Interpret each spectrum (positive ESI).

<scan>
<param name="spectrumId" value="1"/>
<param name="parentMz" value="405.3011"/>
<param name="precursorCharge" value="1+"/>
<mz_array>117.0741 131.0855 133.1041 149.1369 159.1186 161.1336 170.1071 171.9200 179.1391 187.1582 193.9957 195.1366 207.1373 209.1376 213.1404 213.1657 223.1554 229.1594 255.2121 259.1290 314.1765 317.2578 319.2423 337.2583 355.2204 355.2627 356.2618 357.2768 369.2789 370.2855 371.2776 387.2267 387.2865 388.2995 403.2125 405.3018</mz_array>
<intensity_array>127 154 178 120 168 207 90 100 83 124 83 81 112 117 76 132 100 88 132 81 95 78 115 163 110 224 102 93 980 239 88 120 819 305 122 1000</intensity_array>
<label>"" "C10H11+" "" "" "" "C12H17+" "" "" "" "" "" "" "C13H19O2+" "" "" "C16H21+" "" "C16H21O+" "C19H27+" "" "" "" "C24H31+ (loss of CH10O4)" "" "" "C24H35O2+ (loss of CH6O2)" "" "C24H37O2+ (loss of CH4O2)" "C25H37O2+ (loss of 2 H2O)" "" "" "" "" "" "" "C25H41O4+ precursor"</label>
</scan>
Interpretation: Composition C25H41O4+; not identified further. Confidence 0.98. Elutes at 7.3 min.
Structure candidates for C25H40O4 [M+H]+, most likely first: COC(=O)CCC(C)C1CCC2C3CCC4CC(O)CCC4(C)C3C3OC3C12C 7%; COC(=O)CCC(C)C1CCC2C3C(=O)CC4CC(O)CCC4(C)C3CCC12C 4%; not listed 89%

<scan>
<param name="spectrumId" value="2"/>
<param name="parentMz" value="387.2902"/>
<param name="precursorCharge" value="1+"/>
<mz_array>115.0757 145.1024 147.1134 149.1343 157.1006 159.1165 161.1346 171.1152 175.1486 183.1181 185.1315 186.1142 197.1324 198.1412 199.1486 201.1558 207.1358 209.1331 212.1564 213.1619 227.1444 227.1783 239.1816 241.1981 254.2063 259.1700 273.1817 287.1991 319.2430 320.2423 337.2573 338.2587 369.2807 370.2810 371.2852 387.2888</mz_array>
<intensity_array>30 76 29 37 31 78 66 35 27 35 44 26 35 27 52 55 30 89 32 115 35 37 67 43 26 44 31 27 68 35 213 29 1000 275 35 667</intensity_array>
<label>"" "C11H13+" "" "" "" "C12H15+" "" "" "" "" "C14H17+" "" "" "" "C15H19+" "" "" "C16H17+" "" "" "" "" "C18H23+" "" "" "C17H23O2+" "" "" "C24H31+ (loss of CH8O3)" "" "" "" "C25H37O2+ (loss of H2O)" "" "" "C25H39O3+ precursor"</label>
</scan>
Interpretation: Composition C25H39O3+; not identified further. Confidence 1.00. Elutes at 7.5 min.

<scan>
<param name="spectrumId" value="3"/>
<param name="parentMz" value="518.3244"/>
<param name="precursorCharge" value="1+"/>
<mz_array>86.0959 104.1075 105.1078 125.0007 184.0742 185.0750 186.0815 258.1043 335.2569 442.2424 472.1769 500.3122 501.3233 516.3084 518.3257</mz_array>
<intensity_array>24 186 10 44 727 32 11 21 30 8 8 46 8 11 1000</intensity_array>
<label>"" "C5H14NO+" "" "C2H6O4P+" "C5H15NO4P+" "" "" "" "C21H35O3+" "" "" "C26H47NO6P+ (loss of H2O)" "" "" "C26H49NO7P+ precursor"</label>
</scan>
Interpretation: LPC 18:3, C26H48NO7P, [M+H]+; lysophosphatidylcholine by its class-specific fragments. Elutes at 7.7 min.

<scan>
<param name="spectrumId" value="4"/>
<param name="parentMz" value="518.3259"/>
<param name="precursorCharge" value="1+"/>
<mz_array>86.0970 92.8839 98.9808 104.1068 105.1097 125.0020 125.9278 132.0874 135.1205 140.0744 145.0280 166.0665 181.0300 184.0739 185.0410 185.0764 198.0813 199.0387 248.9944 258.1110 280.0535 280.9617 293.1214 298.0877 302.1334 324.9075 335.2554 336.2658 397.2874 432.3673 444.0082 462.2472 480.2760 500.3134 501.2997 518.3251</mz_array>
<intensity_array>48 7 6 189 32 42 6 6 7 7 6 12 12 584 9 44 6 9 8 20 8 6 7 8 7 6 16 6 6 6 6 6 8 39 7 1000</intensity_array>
<label>"C5H12N+" "" "" "C5H14NO+" "" "" "" "" "" "" "" "" "" "C5H15NO4P+" "" "" "" "" "" "" "" "" "" "" "" "" "" "" "" "" "" "" "" "C26H47NO6P+ (loss of H2O)" "" "C26H49NO7P+ precursor"</label>
</scan>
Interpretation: LPC 18:3, C26H48NO7P, [M+H]+; lysophosphatidylcholine by its class-specific fragments. The chain is known only by its carbons and double bonds. Elutes at 7.7 min.

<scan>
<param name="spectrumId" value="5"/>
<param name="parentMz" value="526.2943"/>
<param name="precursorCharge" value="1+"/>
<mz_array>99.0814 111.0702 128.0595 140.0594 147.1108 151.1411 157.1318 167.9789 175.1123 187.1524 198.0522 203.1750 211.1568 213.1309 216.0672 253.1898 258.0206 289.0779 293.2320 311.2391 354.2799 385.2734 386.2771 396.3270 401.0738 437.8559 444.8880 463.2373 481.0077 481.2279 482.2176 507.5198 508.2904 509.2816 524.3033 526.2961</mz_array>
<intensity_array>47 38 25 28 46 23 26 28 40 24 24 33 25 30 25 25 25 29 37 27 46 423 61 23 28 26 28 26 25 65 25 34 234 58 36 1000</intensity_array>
<label>"C6H11O+" "" "" "" "" "" "" "" "C12H15O+" "" "C5H13NO5P+" "" "" "" "C12H10NO3+" "" "" "" "" "C22H31O+" "" "C25H37O3+" "" "" "" "" "" "" "" "" "" "" "" "" "" "C27H45NO7P+ precursor"</label>
</scan>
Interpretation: Fragments are those of a lysophosphatidylethanolamine. Mass fits LPE 22:6, C27H44NO7P, as [M+H]+. The chain is known only by its carbons and double bonds. Elutes at 8.0 min.

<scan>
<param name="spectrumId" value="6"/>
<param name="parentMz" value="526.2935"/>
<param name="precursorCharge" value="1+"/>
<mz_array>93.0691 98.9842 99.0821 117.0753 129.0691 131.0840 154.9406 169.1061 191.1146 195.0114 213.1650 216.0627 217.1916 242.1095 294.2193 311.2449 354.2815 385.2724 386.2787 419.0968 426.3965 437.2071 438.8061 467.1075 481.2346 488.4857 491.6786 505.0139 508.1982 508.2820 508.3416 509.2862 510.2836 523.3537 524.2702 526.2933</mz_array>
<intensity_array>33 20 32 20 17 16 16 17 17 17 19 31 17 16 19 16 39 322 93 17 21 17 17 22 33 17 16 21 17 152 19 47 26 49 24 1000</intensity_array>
<label>"C7H9+" "H4O4P+" "" "" "C10H9+" "" "" "" "" "" "C16H21+" "C5H15NO6P+" "" "" "C14H33NO3P+" "" "C24H36NO+" "" "" "" "" "C23H34O6P+ (loss of C4H11NO)" "" "" "C25H38O7P+ (loss of C2H7N)" "" "" "" "" "C27H43NO6P+ (loss of H2O)" "" "" "" "" "" "C27H45NO7P+ precursor"</label>
</scan>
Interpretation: lysophosphatidylethanolamine; LPE 22:6; C27H44NO7P; [M+H]+. Elutes at 8.0 min.

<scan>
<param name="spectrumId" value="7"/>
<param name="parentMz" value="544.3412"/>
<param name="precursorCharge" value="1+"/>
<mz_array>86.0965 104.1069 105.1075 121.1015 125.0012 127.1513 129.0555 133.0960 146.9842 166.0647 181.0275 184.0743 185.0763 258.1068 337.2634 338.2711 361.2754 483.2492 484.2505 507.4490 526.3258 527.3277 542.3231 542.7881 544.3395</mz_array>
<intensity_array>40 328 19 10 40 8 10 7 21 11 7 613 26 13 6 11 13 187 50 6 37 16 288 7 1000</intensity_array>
<label>"C5H12N+" "C5H14NO+" "" "" "C2H6O4P+" "" "" "" "" "" "" "C5H15NO4P+" "" "" "" "" "" "" "" "" "C28H49NO6P+ (loss of H2O)" "" "" "" "C28H51NO7P+ precursor"</label>
</scan>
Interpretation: Lipid LPC 20:4 (C28H50NO7P, [M+H]+); chains and positions are not fixed. Confidence 0.93. Elutes at 8.0 min.

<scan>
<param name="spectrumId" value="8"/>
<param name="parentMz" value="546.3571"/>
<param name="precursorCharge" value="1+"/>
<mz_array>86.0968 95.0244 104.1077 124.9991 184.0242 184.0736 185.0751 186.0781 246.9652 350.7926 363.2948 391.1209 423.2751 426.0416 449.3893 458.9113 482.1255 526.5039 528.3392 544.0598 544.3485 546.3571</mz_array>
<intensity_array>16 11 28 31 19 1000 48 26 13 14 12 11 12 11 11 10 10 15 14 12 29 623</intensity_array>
<label>"" "" "" "" "" "C5H15NO4P+" "" "" "" "" "" "" "" "" "" "" "" "" "" "" "" "C28H53NO7P+ precursor"</label>
</scan>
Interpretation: Level 3: LPC 20:3 | C28H52NO7P | [M+H]+. Elutes at 8.2 min.

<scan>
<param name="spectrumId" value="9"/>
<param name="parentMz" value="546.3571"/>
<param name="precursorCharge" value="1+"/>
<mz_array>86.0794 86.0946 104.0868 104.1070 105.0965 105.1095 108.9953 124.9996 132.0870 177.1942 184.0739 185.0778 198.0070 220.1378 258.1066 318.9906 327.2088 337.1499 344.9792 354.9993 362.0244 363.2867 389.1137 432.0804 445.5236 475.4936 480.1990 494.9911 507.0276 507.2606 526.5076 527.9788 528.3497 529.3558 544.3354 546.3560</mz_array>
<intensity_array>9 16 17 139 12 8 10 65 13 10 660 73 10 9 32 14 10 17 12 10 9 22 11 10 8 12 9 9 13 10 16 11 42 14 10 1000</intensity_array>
<label>"" "" "" "C5H14NO+" "" "" "" "C2H6O4P+" "" "" "C5H15NO4P+" "" "" "" "" "" "" "" "" "" "" "" "" "" "" "" "" "" "" "" "" "" "C28H51NO6P+ (loss of H2O)" "" "" "C28H53NO7P+ precursor"</label>
</scan>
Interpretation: LPC 20:3, C28H52NO7P, [M+H]+; lysophosphatidylcholine by its class-specific fragments. Double-bond position and branching are not determined. Elutes at 8.3 min.

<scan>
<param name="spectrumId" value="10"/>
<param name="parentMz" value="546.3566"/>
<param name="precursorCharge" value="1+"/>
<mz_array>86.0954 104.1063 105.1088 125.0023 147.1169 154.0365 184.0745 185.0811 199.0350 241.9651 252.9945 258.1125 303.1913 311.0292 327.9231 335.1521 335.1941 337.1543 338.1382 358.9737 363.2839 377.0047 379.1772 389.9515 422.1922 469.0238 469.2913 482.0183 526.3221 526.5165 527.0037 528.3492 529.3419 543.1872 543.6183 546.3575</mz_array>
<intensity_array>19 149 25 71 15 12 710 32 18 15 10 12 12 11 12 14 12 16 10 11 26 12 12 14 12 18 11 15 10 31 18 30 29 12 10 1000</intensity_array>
<label>"" "C5H14NO+" "" "" "" "" "" "C9H13O4+" "" "" "" "" "" "" "" "" "" "" "" "" "" "" "" "" "" "" "" "" "" "" "" "C28H51NO6P+ (loss of H2O)" "" "" "" "C28H53NO7P+ precursor"</label>
</scan>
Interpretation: [M+H]+ of LPC 20:3, C28H52NO7P (rule-based lipid annotation). The chain is known only by its carbons and double bonds. Elutes at 8.3 min.

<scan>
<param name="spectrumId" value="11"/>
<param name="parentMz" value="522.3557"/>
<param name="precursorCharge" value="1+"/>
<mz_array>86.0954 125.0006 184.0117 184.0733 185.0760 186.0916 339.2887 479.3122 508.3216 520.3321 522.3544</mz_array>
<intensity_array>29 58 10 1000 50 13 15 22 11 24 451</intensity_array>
<label>"" "C2H6O4P+" "" "C5H15NO4P+" "" "" "" "" "" "" "C26H53NO7P+ precursor"</label>
</scan>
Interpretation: Composition C26H53NO7P+; not identified further. Confidence 1.00. Elutes at 8.4 min.

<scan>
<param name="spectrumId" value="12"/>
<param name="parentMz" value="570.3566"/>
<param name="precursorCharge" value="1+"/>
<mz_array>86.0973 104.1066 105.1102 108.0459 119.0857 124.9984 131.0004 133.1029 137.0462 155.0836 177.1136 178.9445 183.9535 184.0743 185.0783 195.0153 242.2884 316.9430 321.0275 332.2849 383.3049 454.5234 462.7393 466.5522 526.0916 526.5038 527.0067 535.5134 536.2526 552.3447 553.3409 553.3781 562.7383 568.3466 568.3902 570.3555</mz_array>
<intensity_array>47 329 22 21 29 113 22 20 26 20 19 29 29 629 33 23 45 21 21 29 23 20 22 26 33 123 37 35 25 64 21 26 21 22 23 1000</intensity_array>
<label>"C5H12N+" "C5H14NO+" "" "" "C9H11+" "" "" "" "" "" "" "" "" "C5H15NO4P+" "" "" "" "" "" "" "" "" "" "" "" "" "" "" "" "C30H51NO6P+ (loss of H2O)" "" "" "" "" "" "C30H53NO7P+ precursor"</label>
</scan>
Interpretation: Level 3: LPC 22:5 | C30H52NO7P | [M+H]+. The chain is known only by its carbons and double bonds. Elutes at 8.4 min.

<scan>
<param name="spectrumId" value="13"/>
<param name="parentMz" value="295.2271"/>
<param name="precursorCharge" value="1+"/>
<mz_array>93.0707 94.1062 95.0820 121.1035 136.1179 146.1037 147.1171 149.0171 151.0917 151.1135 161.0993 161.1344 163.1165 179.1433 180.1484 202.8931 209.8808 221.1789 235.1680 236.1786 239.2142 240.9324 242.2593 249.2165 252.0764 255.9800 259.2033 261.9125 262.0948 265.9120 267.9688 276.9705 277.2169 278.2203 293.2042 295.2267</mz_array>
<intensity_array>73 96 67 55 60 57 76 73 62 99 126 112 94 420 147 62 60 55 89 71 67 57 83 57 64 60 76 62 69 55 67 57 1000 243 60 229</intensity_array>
<label>"C7H9+" "" "" "" "" "" "C11H15+" "" "" "" "" "" "" "C12H19O+" "" "" "" "" "C15H23O2+ (loss of C3H8O)" "" "" "" "" "" "" "" "" "" "" "" "" "" "C18H29O2+ (loss of H2O)" "" "" "C18H31O3+ precursor"</label>
</scan>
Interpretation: Composition C18H31O3+; not identified further. Confidence 1.00. Elutes at 8.5 min.

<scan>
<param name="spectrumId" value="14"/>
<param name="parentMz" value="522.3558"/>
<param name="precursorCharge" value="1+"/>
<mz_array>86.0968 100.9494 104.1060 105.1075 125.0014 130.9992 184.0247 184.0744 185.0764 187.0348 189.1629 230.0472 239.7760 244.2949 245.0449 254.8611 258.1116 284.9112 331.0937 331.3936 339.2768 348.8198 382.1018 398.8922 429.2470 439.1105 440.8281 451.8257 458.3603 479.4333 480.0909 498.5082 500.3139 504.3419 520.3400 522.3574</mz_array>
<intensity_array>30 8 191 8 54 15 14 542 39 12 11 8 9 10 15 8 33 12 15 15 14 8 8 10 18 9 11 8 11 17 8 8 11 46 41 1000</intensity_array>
<label>"C5H12N+" "" "C5H14NO+" "" "" "" "" "C5H15NO4P+" "" "" "" "" "" "" "" "" "" "" "" "" "" "" "" "" "" "" "" "" "" "" "" "" "" "C26H51NO6P+ (loss of H2O)" "" "C26H53NO7P+ precursor"</label>
</scan>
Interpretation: Level 3: LPC 18:1 | C26H52NO7P | [M+H]+. Elutes at 8.5 min.

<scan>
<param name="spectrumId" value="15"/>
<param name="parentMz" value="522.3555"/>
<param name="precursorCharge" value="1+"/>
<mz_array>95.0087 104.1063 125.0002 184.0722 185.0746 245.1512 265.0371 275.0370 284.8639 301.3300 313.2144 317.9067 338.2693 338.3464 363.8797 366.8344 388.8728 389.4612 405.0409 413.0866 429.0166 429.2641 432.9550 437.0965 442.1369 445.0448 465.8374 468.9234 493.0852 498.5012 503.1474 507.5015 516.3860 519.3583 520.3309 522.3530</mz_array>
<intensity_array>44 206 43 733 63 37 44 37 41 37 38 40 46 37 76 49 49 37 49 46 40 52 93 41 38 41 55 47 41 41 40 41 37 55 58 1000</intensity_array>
<label>"" "C5H14NO+" "C2H6O4P+" "C5H15NO4P+" "" "" "" "" "" "" "C14H34O5P+" "" "C20H36NO3+" "" "" "" "" "" "" "" "" "" "" "" "" "" "" "" "" "" "" "" "" "" "" "C26H53NO7P+ precursor"</label>
</scan>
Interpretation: Level 3: LPC 18:1 | C26H52NO7P | [M+H]+. Elutes at 8.5 min.

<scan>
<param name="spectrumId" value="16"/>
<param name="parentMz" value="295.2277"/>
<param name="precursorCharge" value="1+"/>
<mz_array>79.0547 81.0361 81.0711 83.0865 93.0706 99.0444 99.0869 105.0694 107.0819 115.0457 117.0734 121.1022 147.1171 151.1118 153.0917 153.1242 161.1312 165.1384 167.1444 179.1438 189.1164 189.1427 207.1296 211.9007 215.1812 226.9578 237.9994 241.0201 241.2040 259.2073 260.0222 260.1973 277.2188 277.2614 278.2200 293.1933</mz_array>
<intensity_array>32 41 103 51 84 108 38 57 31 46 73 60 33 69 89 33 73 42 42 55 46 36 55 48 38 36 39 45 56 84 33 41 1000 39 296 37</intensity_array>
<label>"" "" "C6H9+" "C6H11+" "C7H9+" "C5H7O2+" "" "C8H9+" "" "" "" "C9H13+" "" "C10H15O+" "C9H13O2+" "" "" "" "C11H19O+" "C12H19O+" "" "" "" "" "" "" "" "" "" "C18H27O+ (loss of 2 H2O)" "" "" "C18H29O2+ (loss of H2O)" "" "" ""</label>
</scan>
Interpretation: Composition C18H31O3+; not identified further. Confidence 1.00. Elutes at 8.6 min.

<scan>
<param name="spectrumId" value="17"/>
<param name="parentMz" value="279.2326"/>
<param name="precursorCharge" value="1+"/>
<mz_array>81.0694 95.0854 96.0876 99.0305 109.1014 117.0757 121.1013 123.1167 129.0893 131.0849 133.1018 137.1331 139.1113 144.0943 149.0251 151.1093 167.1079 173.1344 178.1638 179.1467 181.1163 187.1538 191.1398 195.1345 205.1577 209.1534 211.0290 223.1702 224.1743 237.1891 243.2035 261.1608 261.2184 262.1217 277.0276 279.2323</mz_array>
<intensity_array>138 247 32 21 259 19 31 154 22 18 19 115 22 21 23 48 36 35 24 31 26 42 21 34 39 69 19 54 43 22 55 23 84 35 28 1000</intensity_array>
<label>"C6H9+" "C7H11+" "" "" "C8H13+" "" "C9H13+" "C9H15+" "" "C10H11+" "C10H13+" "C10H17+" "C9H15O+" "" "" "" "C10H15O2+" "" "" "" "" "" "" "" "C14H21O+ (loss of C4H10O)" "C13H21O2+ (loss of C5H10)" "" "C14H23O2+ (loss of C4H8)" "" "" "" "" "" "" "" "C18H31O2+ precursor"</label>
</scan>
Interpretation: Composition C18H31O2+; not identified further. Confidence 1.00. Elutes at 9.7 min.

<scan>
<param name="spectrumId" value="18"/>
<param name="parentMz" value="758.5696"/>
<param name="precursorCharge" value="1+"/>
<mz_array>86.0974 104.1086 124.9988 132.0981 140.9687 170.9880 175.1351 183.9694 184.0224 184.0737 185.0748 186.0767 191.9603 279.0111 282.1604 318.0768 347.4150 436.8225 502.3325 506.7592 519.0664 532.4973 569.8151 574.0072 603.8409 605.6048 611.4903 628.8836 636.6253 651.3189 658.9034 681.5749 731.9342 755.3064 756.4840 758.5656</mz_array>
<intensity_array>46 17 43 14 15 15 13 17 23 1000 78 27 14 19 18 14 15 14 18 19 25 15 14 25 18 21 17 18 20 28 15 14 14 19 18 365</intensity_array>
<label>"C5H12N+" "" "C2H6O4P+" "" "" "" "" "" "" "C5H15NO4P+" "" "" "" "" "" "" "" "" "" "" "" "" "" "" "" "" "" "" "" "" "" "" "" "" "" "C42H81NO8P+ precursor"</label>
</scan>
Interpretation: PC 34:2, C42H80NO8P, [M+H]+; phosphatidylcholine by its class-specific fragments. Sum composition; the individual chains are not resolved. Elutes at 10.0 min.

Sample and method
Organism: Mus musculus
MS platform: Bruker impact HD (Q-TOF)
Preparation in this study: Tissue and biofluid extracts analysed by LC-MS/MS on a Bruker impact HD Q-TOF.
Time: embryonic day 17.5
Material: maternal liver
Treatment: poly(I:C) (maternal immune stimulation)
Title: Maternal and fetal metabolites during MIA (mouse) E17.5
Keywords: Microbiome, pregnancy, fetomaternal
